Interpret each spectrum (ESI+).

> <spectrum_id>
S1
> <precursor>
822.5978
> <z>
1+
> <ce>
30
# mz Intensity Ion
86.032 79
86.096 272 C5H12N+
146.982 999 C2H5NaO4P+
184.073 417
617.554 284
639.532 679
763.527 291
822.602 302 precursor
ID: Tentative composition C45H86NNaO8P+. Elutes at 14.3 min.

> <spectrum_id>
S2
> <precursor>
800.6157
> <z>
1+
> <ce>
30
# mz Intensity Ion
184.073 999 C5H15NO4P+
ID: Ion C45H87NO8P+, likely [M+H]+ of C45H86NO8P; structure open. Likely class: Glycerophospholipids. Estimated probability 0.98. Elutes at 14.4 min.

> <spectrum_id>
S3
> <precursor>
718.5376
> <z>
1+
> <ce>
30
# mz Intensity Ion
81.070 53 C6H9+
83.086 60 C6H11+
95.085 116 C7H11+
97.101 57 C7H13+
109.101 62 C8H13+
123.117 37
135.117 45 C10H15+
325.273 36
577.518 999 C37H69O4+
578.522 122
ID: Lipid: PE 34:1 (C39H76NO8P, [M+H]+). Elutes at 14.4 min.

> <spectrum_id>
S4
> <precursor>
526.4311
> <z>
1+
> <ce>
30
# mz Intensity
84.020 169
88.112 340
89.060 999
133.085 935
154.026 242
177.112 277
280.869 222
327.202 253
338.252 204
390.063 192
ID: Ion formula C27H60NO8+; adduct and structure open. Likely class: Organooxygen compounds. Estimated probability 0.94. Elutes at 14.4 min.

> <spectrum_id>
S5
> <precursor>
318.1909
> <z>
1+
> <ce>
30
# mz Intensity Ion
55.083 703
97.064 999 C6H9O+
99.044 991 C5H7O2+
157.086 767 C8H13O3+
ID: Ion formula C15H28NO6+; adduct and structure open. Estimated probability 0.93. Elutes at 14.3 min.

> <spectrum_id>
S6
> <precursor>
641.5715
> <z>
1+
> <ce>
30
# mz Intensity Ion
83.049 235 C5H7O+
83.085 42 C6H11+
85.064 151 C5H9O+
95.049 112 C6H7O+
97.101 60 C7H13+
113.059 999 C6H9O2+
173.081 423 C8H13O4+
ID: Tentative composition C39H77O6+. Estimated probability 0.61. Elutes at 14.3 min.

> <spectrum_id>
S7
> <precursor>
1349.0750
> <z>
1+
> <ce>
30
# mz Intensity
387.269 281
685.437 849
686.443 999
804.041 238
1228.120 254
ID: No annotation. Elutes at 14.4 min.

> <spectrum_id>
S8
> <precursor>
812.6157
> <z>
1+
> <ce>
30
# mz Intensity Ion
86.096 32
184.073 999 C5H15NO4P+
ID: [M+H]+ of PC 38:3, C46H86NO8P. Estimated probability 0.96. Elutes at 14.4 min.

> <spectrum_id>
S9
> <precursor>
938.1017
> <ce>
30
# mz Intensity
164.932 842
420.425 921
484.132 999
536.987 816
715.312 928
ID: Not annotated. Elutes at 14.3 min.

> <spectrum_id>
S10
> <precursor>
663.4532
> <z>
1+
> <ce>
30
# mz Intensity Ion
383.141 43 C22H24O4P+
439.203 266 C26H32O4P+
495.265 999 C30H40O4P+
496.269 56
551.328 567 C34H48O4P+
552.331 36
607.391 228 C38H56O4P+
ID: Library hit: Tris(2,4-di-tert-butylphenyl)phosphate; C42H63O4P; [M+H]+; CC(C)(C)c1ccc(OP(=O)(Oc2ccc(C(C)(C)C)cc2C(C)(C)C)Oc2ccc(C(C)(C)C)cc2C(C)(C)C)c(C(C)(C)C)c1. (Organic acids and derivatives / Organic phosphoric acids and derivatives). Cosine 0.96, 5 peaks. Elutes at 14.4 min.

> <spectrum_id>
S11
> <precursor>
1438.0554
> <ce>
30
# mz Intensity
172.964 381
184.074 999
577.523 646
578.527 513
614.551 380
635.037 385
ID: No annotation. Elutes at 14.3 min.

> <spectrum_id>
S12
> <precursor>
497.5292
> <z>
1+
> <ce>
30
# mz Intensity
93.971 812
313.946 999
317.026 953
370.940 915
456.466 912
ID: No confident match or formula. Elutes at 14.4 min.

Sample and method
Source: Caenorhabditis elegans
Instrument: Thermo Orbitrap ID-X Tribrid
Method: positive mode lipidomics, C18
Genotype: osm-8(dr170) mutant
Material: whole worms (day 1 adults)
Time: day 1 adult
Medium: NGM plates with OP50, 51 mM NaCl
Sample: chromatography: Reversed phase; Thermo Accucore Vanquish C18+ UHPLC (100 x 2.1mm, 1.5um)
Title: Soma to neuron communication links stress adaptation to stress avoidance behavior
